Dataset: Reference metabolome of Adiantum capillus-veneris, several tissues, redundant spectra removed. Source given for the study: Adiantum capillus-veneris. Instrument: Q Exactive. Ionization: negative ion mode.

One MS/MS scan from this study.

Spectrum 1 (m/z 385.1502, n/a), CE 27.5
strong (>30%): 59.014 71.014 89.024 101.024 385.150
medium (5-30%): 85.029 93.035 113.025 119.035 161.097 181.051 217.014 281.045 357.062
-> Level 3: related to the [M-H]- ion of 12:4+3O fatty acyl hexoside, O=C(O)CC1CCC(=O)C1CC=CCCOC1OC(CO)C(O)C(O)C1O, with -H2 (-2.0157 Da). Ion C18H25O9-, neutral C18H26O9. Treat the relationship as a lead only.
Annotated peaks: 59.014 C2H3O2-; 71.014 C3H3O2-; 85.029 C4H5O2-; 89.024 C3H5O3-; 101.024 C4H5O3-; 113.025 C5H5O3-; 119.035 C4H7O4-; 161.097 C11H13O-; 385.150 C18H25O9- precursor
